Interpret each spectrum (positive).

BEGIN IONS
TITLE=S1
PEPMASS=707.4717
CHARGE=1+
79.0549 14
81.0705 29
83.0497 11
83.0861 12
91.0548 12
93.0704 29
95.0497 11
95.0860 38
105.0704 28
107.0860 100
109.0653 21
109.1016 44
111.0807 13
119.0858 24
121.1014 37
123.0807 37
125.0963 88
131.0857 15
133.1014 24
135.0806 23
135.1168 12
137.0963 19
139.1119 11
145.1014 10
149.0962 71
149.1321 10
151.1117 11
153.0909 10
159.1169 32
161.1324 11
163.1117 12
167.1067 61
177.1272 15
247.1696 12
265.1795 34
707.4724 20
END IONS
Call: Composition C40H67O10+; not identified further. Retention 14.0 min.
Fragment ions: 707.4724 C40H67O10+ (precursor) | 265.1795 C16H25O3+ | 247.1696 C16H23O2+ | 177.1272 C12H17O+ | 167.1067 C10H15O2+ | 163.1117 C11H15O+ | 161.1324 C12H17+ | 159.1169 C12H15+ | 153.0909 C9H13O2+ | 151.1117 C10H15O+ | 149.1321 C11H17+ | 149.0962 C10H13O+ | 145.1014 C11H13+ | 139.1119 C9H15O+ | 137.0963 C9H13O+ | 135.1168 C10H15+ | 135.0806 C9H11O+ | 133.1014 C10H13+ | 131.0857 C10H11+ | 125.0963 C8H13O+ | 123.0807 C8H11O+ | 121.1014 C9H13+ | 119.0858 C9H11+ | 111.0807 C7H11O+ | 109.1016 C8H13+ | 109.0653 C7H9O+ | 107.0860 C8H11+ | 105.0704 C8H9+ | 95.0860 C7H11+ | 95.0497 C6H7O+ | 93.0704 C7H9+ | 91.0548 C7H7+ | 83.0861 C6H11+ | 83.0497 C5H7O+ | 81.0705 C6H9+ | 79.0549 C6H7+

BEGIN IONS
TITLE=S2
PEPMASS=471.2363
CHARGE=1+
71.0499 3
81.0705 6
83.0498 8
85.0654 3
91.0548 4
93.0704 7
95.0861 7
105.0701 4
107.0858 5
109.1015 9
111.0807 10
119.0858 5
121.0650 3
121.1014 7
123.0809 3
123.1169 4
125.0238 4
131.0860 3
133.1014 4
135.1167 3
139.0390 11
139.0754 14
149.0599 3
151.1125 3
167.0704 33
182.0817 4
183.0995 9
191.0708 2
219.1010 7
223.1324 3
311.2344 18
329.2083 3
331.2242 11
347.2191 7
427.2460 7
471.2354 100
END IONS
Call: Ion C25H36NaO7+, likely [M+Na]+ of C25H36O7; structure open. Retention 13.7 min.
Fragment ions: 471.2354 C25H36NaO7+ (precursor) | 427.2460 C24H36NaO5+ (CO2 lost) | 347.2191 C19H32NaO4+ (C6H4O3 lost) | 331.2242 C19H32NaO3+ (C6H4O4 lost) | 329.2083 C19H30NaO3+ (C6H6O4 lost) | 311.2344 C20H32NaO+ (C5H4O6 lost) | 223.1324 C13H19O3+ | 219.1010 C13H15O3+ | 191.0708 C11H11O3+ | 183.0995 C8H16NaO3+ | 167.0704 C9H11O3+ | 151.1125 C10H15O+ | 149.0599 C9H9O2+ | 139.0754 C8H11O2+ | 139.0390 C7H7O3+ | 135.1167 C10H15+ | 133.1014 C10H13+ | 131.0860 C10H11+ | 125.0238 C6H5O3+ | 123.1169 C9H15+ | 123.0809 C8H11O+ | 121.1014 C9H13+ | 121.0650 C8H9O+ | 119.0858 C9H11+ | 111.0807 C7H11O+ | 109.1015 C8H13+ | 107.0858 C8H11+ | 105.0701 C8H9+ | 95.0861 C7H11+ | 93.0704 C7H9+ | 91.0548 C7H7+ | 85.0654 C5H9O+ | 83.0498 C5H7O+ | 81.0705 C6H9+ | 71.0499 C4H7O+

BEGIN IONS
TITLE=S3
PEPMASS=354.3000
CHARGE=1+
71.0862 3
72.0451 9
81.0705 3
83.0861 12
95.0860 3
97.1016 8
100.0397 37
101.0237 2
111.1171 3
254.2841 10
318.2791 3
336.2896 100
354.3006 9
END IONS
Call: Ion C21H40NO3+, likely [M+H]+ of C21H39NO3; structure open. Class: Fatty Acyls. Retention 14.0 min.
Fragment ions: 354.3006 C21H40NO3+ (precursor) | 336.2896 C21H38NO2+ (H2O lost) | 254.2841 C17H36N+ (C4H4O3 lost) | 100.0397 C4H6NO2+ | 97.1016 C7H13+ | 83.0861 C6H11+ | 72.0451 C3H6NO+
Possible structures for C21H39NO3 [M+H]+ (probability): CCCCCCCCC=CCCCCCCCNC(=O)CCC(=O)O (in silico), p=20% | something else, p=80%

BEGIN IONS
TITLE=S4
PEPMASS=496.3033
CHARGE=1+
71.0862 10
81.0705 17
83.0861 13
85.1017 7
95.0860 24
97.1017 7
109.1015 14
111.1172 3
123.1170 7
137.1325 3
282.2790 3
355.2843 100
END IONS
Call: Composition C23H47NO8P+; not identified further. Class: Glycerophospholipids. Retention 13.1 min.
Fragment ions: 355.2843 C21H39O4+ (C2H8NO4P lost) | 123.1170 C9H15+ | 109.1015 C8H13+ | 97.1017 C7H13+ | 95.0860 C7H11+ | 85.1017 C6H13+ | 83.0861 C6H11+ | 81.0705 C6H9+ | 71.0862 C5H11+

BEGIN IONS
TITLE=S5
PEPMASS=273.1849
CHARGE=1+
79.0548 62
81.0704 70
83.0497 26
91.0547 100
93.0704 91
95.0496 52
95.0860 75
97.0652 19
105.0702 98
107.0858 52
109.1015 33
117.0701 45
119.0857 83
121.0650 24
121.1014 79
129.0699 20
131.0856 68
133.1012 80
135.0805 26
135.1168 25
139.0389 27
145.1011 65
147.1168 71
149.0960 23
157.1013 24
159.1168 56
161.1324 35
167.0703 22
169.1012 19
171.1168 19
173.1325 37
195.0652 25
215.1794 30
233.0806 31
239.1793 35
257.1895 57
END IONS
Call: Composition C18H25O2+; not identified further. Retention 12.7 min.
Fragment ions: 215.1794 C16H23+ (C2H2O2 lost) | 173.1325 C13H17+ (C5H8O2 lost) | 171.1168 C13H15+ (C5H10O2 lost) | 169.1012 C13H13+ (C5H12O2 lost) | 161.1324 C12H17+ (C6H8O2 lost) | 159.1168 C12H15+ (C6H10O2 lost) | 157.1013 C12H13+ (C6H12O2 lost) | 149.0960 C10H13O+ (C8H12O lost) | 147.1168 C11H15+ (C7H10O2 lost) | 145.1011 C11H13+ (C7H12O2 lost) | 135.1168 C10H15+ (C8H10O2 lost) | 135.0805 C9H11O+ (C9H14O lost) | 133.1012 C10H13+ (C8H12O2 lost) | 131.0856 C10H11+ (C8H14O2 lost) | 129.0699 C10H9+ (C8H16O2 lost) | 121.1014 C9H13+ (C9H12O2 lost) | 121.0650 C8H9O+ (C10H16O lost) | 119.0857 C9H11+ (C9H14O2 lost) | 117.0701 C9H9+ (C9H16O2 lost) | 109.1015 C8H13+ (C10H12O2 lost) | 107.0858 C8H11+ (C10H14O2 lost) | 105.0702 C8H9+ (C10H16O2 lost) | 97.0652 C6H9O+ (C12H16O lost) | 95.0860 C7H11+ (C11H14O2 lost) | 95.0496 C6H7O+ (C12H18O lost) | 93.0704 C7H9+ (C11H16O2 lost) | 91.0547 C7H7+ (C11H18O2 lost) | 83.0497 C5H7O+ (C13H18O lost) | 81.0704 C6H9+ (C12H16O2 lost) | 79.0548 C6H7+ (C12H18O2 lost)

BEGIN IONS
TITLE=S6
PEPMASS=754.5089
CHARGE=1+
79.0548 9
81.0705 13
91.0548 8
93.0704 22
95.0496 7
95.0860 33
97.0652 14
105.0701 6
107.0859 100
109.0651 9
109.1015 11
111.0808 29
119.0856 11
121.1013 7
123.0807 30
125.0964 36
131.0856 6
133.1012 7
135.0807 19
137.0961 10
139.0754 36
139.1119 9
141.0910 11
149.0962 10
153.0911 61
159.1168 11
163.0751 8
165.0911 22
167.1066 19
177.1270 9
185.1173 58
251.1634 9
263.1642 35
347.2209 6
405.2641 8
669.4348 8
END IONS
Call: Ion C41H72NO11+, likely [M+NH4]+ of C41H68O11; structure open. Retention 14.8 min.
Fragment ions: 405.2641 C24H37O5+ | 263.1642 C16H23O3+ | 185.1173 C10H17O3+ | 177.1270 C12H17O+ | 167.1066 C10H15O2+ | 165.0911 C10H13O2+ | 163.0751 C10H11O2+ | 159.1168 C12H15+ | 153.0911 C9H13O2+ | 149.0962 C10H13O+ | 141.0910 C8H13O2+ | 139.1119 C9H15O+ | 139.0754 C8H11O2+ | 137.0961 C9H13O+ | 135.0807 C9H11O+ | 133.1012 C10H13+ | 131.0856 C10H11+ | 125.0964 C8H13O+ | 123.0807 C8H11O+ | 121.1013 C9H13+ | 119.0856 C9H11+ | 111.0808 C7H11O+ | 109.1015 C8H13+ | 109.0651 C7H9O+ | 107.0859 C8H11+ | 105.0701 C8H9+ | 97.0652 C6H9O+ | 95.0860 C7H11+ | 95.0496 C6H7O+ | 93.0704 C7H9+ | 91.0548 C7H7+ | 81.0705 C6H9+ | 79.0548 C6H7+

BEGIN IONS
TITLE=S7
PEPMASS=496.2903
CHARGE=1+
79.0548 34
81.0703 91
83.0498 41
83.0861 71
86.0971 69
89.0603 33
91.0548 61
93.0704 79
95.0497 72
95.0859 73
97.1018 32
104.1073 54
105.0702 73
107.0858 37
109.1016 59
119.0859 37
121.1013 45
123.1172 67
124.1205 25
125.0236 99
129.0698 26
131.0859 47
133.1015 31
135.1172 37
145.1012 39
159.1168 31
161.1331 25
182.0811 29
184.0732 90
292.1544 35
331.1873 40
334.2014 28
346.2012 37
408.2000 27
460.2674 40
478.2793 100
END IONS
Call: Level 4: C26H42NO8+. Retention 13.0 min.
Fragment ions: 478.2793 C26H40NO7+ (H2O lost) | 346.2012 C20H28NO4+ (C6H14O4 lost) | 334.2014 C19H28NO4+ (C7H14O4 lost) | 292.1544 C16H22NO4+ | 184.0732 C9H12O4+• | 182.0811 C9H12NO3+ | 161.1331 C12H17+ | 159.1168 C12H15+ | 145.1012 C11H13+ | 135.1172 C10H15+ | 133.1015 C10H13+ | 131.0859 C10H11+ | 129.0698 C10H9+ | 125.0236 C6H5O3+ | 123.1172 C9H15+ | 121.1013 C9H13+ | 119.0859 C9H11+ | 109.1016 C8H13+ | 107.0858 C8H11+ | 105.0702 C8H9+ | 104.1073 C5H14NO+ | 97.1018 C7H13+ | 95.0859 C7H11+ | 95.0497 C6H7O+ | 93.0704 C7H9+ | 91.0548 C7H7+ | 89.0603 C4H9O2+ | 86.0971 C5H12N+ | 83.0861 C6H11+ | 83.0498 C5H7O+ | 81.0703 C6H9+ | 79.0548 C6H7+

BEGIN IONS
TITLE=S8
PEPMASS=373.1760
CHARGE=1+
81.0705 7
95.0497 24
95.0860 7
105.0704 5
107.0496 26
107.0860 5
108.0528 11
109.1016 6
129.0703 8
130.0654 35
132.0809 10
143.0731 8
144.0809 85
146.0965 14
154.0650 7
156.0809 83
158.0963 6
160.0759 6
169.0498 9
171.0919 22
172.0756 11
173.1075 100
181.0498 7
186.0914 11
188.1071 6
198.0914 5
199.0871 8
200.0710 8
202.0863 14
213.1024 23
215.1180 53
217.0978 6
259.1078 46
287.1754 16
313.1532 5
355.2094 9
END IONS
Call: Ion C20H25N2O5+, likely [M+H]+ of C20H24N2O5; structure open. Retention 13.2 min.
Fragment ions: 287.1754 C17H23N2O2+ (C3H2O3 lost) | 259.1078 C14H15N2O3+ (C6H10O2 lost) | 217.0978 C12H13N2O2+ (C8H12O3 lost) | 215.1180 C13H15N2O+ (C7H10O4 lost) | 213.1024 C13H13N2O+ (C7H12O4 lost) | 202.0863 C12H12NO2+ (C8H13NO3 lost) | 200.0710 C12H10NO2+ (C8H15NO3 lost) | 199.0871 C12H11N2O+ (C8H14O4 lost) | 198.0914 C13H12NO+ (C7H13NO4 lost) | 188.1071 C12H14NO+ (C8H11NO4 lost) | 186.0914 C12H12NO+ (C8H13NO4 lost) | 181.0498 C9H9O4+ (C11H16N2O lost) | 173.1075 C11H13N2+ | 172.0756 C11H10NO+ | 171.0919 C11H11N2+ | 169.0498 C8H9O4+ | 160.0759 C10H10NO+ | 158.0963 C11H12N+ | 156.0809 C11H10N+ | 154.0650 C11H8N+ | 146.0965 C10H12N+ | 144.0809 C10H10N+ | 132.0809 C9H10N+ | 130.0654 C9H8N+ | 129.0703 C10H9+ | 109.1016 C8H13+ | 107.0860 C8H11+ | 107.0496 C7H7O+ | 105.0704 C8H9+ | 95.0860 C7H11+ | 95.0497 C6H7O+ | 81.0705 C6H9+

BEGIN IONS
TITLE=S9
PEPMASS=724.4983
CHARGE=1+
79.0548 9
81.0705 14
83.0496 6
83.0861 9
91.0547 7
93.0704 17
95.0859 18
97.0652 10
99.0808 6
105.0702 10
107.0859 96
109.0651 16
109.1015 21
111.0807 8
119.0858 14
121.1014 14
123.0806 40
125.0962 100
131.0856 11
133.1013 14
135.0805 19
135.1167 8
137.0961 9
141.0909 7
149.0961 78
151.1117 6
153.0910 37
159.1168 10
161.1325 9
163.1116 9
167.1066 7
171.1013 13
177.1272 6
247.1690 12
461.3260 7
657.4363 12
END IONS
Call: Ion C40H70NO10+, likely [M+NH4]+ of C40H66O10; structure open. Retention 15.1 min.
Fragment ions: 657.4363 C39H61O8+ (CH9NO2 lost) | 461.3260 C28H45O5+ | 247.1690 C16H23O2+ | 177.1272 C12H17O+ | 171.1013 C9H15O3+ | 167.1066 C10H15O2+ | 163.1116 C11H15O+ | 161.1325 C12H17+ | 159.1168 C12H15+ | 153.0910 C9H13O2+ | 151.1117 C10H15O+ | 149.0961 C10H13O+ | 141.0909 C8H13O2+ | 137.0961 C9H13O+ | 135.1167 C10H15+ | 135.0805 C9H11O+ | 133.1013 C10H13+ | 131.0856 C10H11+ | 125.0962 C8H13O+ | 123.0806 C8H11O+ | 121.1014 C9H13+ | 119.0858 C9H11+ | 111.0807 C7H11O+ | 109.1015 C8H13+ | 109.0651 C7H9O+ | 107.0859 C8H11+ | 105.0702 C8H9+ | 99.0808 C6H11O+ | 97.0652 C6H9O+ | 95.0859 C7H11+ | 93.0704 C7H9+ | 91.0547 C7H7+ | 83.0861 C6H11+ | 83.0496 C5H7O+ | 81.0705 C6H9+ | 79.0548 C6H7+
Possible structures for C40H66O10 [M+NH4]+ (probability): COC1CC(CC2CCC(C)C(C(C)C(=O)O)O2)OC2(OC(C)(C3CCC(C)(C4OC(C5OC(C=O)C(C)CC5C)CC4C)O3)CC2C)C1C, p=45% | something else, p=55%

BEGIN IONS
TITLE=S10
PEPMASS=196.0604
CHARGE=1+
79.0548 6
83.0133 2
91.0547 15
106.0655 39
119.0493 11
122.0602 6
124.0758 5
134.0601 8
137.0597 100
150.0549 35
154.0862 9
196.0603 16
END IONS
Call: Composition C9H10NO4+; not identified further. Retention 13.1 min.
Fragment ions: 196.0603 C9H10NO4+ (precursor) | 150.0549 C8H8NO2+ (CH2O2 lost) | 137.0597 C8H9O2+ (CHNO2 lost) | 134.0601 C8H8NO+ (CH2O3 lost) | 124.0758 C7H10NO+ (C2O3 lost) | 122.0602 C7H8NO+ (C2H2O3 lost) | 119.0493 C8H7O+ (CH3NO3 lost) | 106.0655 C7H8N+ (C2H2O4 lost) | 91.0547 C7H7+ (C2H3NO4 lost) | 79.0548 C6H7+ (C3H3NO4 lost)

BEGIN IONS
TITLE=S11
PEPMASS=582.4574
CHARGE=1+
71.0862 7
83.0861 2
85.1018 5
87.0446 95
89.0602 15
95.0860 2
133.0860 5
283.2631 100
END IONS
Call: Composition C30H64NO9+; not identified further. Retention 14.5 min.
Fragment ions: 283.2631 C18H35O2+ | 133.0860 C6H13O3+ | 89.0602 C4H9O2+ | 87.0446 C4H7O2+ | 85.1018 C6H13+ | 71.0862 C5H11+

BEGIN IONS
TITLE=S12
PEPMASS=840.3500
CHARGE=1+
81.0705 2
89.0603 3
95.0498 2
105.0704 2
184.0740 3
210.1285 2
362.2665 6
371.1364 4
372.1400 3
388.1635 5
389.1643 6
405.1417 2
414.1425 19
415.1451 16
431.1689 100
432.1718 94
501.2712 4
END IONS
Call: No confident match or formula. Retention 13.6 min.

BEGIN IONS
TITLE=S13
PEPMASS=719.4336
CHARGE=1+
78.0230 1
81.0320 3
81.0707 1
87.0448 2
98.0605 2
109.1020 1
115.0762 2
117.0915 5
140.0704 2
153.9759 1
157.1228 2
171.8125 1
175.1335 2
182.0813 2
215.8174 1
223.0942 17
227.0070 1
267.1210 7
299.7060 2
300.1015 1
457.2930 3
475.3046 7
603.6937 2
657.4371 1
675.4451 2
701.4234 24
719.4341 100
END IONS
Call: Ion C38H64NaO11+, likely [M+Na]+ of C38H64O11; structure open. Retention 14.9 min.
Fragment ions: 719.4341 C38H64NaO11+ (precursor) | 701.4234 C38H62NaO10+ (H2O lost) | 675.4451 C37H64NaO9+ (CO2 lost) | 475.3046 C26H44NaO6+ | 457.2930 C26H42NaO5+ | 267.1210 C12H20NaO5+ | 223.0942 C10H16NaO4+ | 175.1335 C9H19O3+ | 157.1228 C9H17O2+ | 117.0915 C6H13O2+ | 115.0762 C6H11O2+ | 109.1020 C8H13+ | 87.0448 C4H7O2+ | 81.0707 C6H9+ | 81.0320 C3H6NaO+

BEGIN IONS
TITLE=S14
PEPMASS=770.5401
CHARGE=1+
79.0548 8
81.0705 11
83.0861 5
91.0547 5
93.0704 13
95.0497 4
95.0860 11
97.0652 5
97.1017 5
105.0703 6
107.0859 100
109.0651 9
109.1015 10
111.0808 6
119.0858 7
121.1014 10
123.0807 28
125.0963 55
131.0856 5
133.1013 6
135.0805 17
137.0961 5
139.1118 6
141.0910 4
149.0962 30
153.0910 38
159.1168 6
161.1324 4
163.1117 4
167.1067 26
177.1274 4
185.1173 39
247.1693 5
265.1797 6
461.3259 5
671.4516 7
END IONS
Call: Ion C42H76NO11+, likely [M+NH4]+ of C42H72O11; structure open. Retention 15.2 min.
Fragment ions: 671.4516 C40H63O8+ (C2H13NO3 lost) | 461.3259 C28H45O5+ | 265.1797 C16H25O3+ | 247.1693 C16H23O2+ | 185.1173 C10H17O3+ | 177.1274 C12H17O+ | 167.1067 C10H15O2+ | 159.1168 C12H15+ | 153.0910 C9H13O2+ | 149.0962 C10H13O+ | 141.0910 C8H13O2+ | 139.1118 C9H15O+ | 137.0961 C9H13O+ | 135.0805 C9H11O+ | 133.1013 C10H13+ | 131.0856 C10H11+ | 125.0963 C8H13O+ | 123.0807 C8H11O+ | 121.1014 C9H13+ | 119.0858 C9H11+ | 111.0808 C7H11O+ | 109.1015 C8H13+ | 109.0651 C7H9O+ | 107.0859 C8H11+ | 105.0703 C8H9+ | 97.1017 C7H13+ | 97.0652 C6H9O+ | 95.0860 C7H11+ | 93.0704 C7H9+ | 91.0547 C7H7+ | 83.0861 C6H11+ | 81.0705 C6H9+ | 79.0548 C6H7+

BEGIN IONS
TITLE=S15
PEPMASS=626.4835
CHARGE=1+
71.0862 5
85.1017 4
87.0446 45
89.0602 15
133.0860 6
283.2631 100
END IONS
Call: Ion C32H68NO10+, likely [M+NH4]+ of C32H64O10; structure open. Retention 14.5 min.
Fragment ions: 283.2631 C18H35O2+ | 133.0860 C6H13O3+ | 89.0602 C4H9O2+ | 87.0446 C4H7O2+ | 71.0862 C5H11+
Possible structures for C32H64O10 [M+NH4]+ (probability): CCCCCCCCCCCCCCCC(=O)OCCOCCOCCOCCOCCOCCOCCOCCO, p=48% | something else, p=52%

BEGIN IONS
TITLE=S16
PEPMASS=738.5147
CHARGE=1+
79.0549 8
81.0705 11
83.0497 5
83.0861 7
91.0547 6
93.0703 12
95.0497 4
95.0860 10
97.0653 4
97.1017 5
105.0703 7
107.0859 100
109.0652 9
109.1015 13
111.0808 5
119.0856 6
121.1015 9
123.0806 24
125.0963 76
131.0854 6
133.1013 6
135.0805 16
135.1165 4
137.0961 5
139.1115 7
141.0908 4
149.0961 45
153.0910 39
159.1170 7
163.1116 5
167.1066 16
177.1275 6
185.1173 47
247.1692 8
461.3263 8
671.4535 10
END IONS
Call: Ion C41H72NO10+, likely [M+NH4]+ of C41H68O10; structure open. Retention 15.0 min.
Fragment ions: 671.4535 C40H63O8+ (CH9NO2 lost) | 461.3263 C28H45O5+ | 247.1692 C16H23O2+ | 185.1173 C10H17O3+ | 177.1275 C12H17O+ | 167.1066 C10H15O2+ | 163.1116 C11H15O+ | 159.1170 C12H15+ | 153.0910 C9H13O2+ | 149.0961 C10H13O+ | 141.0908 C8H13O2+ | 139.1115 C9H15O+ | 137.0961 C9H13O+ | 135.1165 C10H15+ | 135.0805 C9H11O+ | 133.1013 C10H13+ | 131.0854 C10H11+ | 125.0963 C8H13O+ | 123.0806 C8H11O+ | 121.1015 C9H13+ | 119.0856 C9H11+ | 111.0808 C7H11O+ | 109.1015 C8H13+ | 109.0652 C7H9O+ | 107.0859 C8H11+ | 105.0703 C8H9+ | 97.1017 C7H13+ | 97.0653 C6H9O+ | 95.0860 C7H11+ | 95.0497 C6H7O+ | 93.0703 C7H9+ | 91.0547 C7H7+ | 83.0861 C6H11+ | 83.0497 C5H7O+ | 81.0705 C6H9+ | 79.0549 C6H7+

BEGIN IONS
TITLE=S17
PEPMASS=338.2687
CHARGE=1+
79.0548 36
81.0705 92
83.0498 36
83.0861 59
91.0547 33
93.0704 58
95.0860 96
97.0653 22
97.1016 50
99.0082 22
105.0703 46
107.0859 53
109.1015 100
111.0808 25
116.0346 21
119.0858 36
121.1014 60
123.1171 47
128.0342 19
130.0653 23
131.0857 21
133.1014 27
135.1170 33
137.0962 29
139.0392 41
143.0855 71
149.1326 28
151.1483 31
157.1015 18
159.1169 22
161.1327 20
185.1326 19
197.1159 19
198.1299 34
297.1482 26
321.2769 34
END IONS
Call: Composition C20H36NO3+; not identified further. Retention 13.0 min.
Fragment ions: 185.1326 C14H17+ (C6H19NO3 lost) | 161.1327 C12H17+ (C8H19NO3 lost) | 159.1169 C12H15+ (C8H21NO3 lost) | 157.1015 C12H13+ (C8H23NO3 lost) | 151.1483 C11H19+ (C9H17NO3 lost) | 149.1326 C11H17+ (C9H19NO3 lost) | 143.0855 C11H11+ (C9H25NO3 lost) | 139.0392 C7H7O3+ (C13H29N lost) | 137.0962 C9H13O+ | 135.1170 C10H15+ | 133.1014 C10H13+ | 131.0857 C10H11+ | 130.0653 C9H8N+ | 128.0342 C5H6NO3+ | 123.1171 C9H15+ | 121.1014 C9H13+ | 119.0858 C9H11+ | 116.0346 C4H6NO3+ | 111.0808 C7H11O+ | 109.1015 C8H13+ | 107.0859 C8H11+ | 105.0703 C8H9+ | 99.0082 C4H3O3+ | 97.1016 C7H13+ | 97.0653 C6H9O+ | 95.0860 C7H11+ | 93.0704 C7H9+ | 91.0547 C7H7+ | 83.0861 C6H11+ | 83.0498 C5H7O+ | 81.0705 C6H9+ | 79.0548 C6H7+

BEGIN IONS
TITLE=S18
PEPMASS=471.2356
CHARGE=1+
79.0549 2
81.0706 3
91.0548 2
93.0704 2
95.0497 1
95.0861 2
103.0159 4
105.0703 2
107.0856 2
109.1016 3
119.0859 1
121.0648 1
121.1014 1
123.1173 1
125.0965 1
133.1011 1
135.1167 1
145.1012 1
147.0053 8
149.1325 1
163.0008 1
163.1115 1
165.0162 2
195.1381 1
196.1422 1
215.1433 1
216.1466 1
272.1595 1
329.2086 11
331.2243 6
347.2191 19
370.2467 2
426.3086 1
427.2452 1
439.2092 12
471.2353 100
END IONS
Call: Ion C25H36NaO7+, likely [M+Na]+ of C25H36O7; structure open. Retention 14.1 min.
Fragment ions: 471.2353 C25H36NaO7+ (precursor) | 439.2092 C24H32NaO6+ (CH4O lost) | 427.2452 C24H36NaO5+ (CO2 lost) | 347.2191 C19H32NaO4+ (C6H4O3 lost) | 331.2243 C19H32NaO3+ (C6H4O4 lost) | 329.2086 C19H30NaO3+ (C6H6O4 lost) | 215.1433 C15H19O+ | 195.1381 C12H19O2+ | 165.0162 C6H6NaO4+ | 163.1115 C11H15O+ | 163.0008 C6H4NaO4+ | 149.1325 C11H17+ | 147.0053 C6H4NaO3+ | 145.1012 C11H13+ | 135.1167 C10H15+ | 133.1011 C10H13+ | 125.0965 C8H13O+ | 123.1173 C9H15+ | 121.1014 C9H13+ | 121.0648 C8H9O+ | 119.0859 C9H11+ | 109.1016 C8H13+ | 107.0856 C8H11+ | 105.0703 C8H9+ | 103.0159 C5H4NaO+ | 95.0861 C7H11+ | 95.0497 C6H7O+ | 93.0704 C7H9+ | 91.0548 C7H7+ | 81.0706 C6H9+ | 79.0549 C6H7+

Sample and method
Study organism: Streptomyces
MS platform: Q Exactive
Genotype: wild type
Extract: methanol
Project: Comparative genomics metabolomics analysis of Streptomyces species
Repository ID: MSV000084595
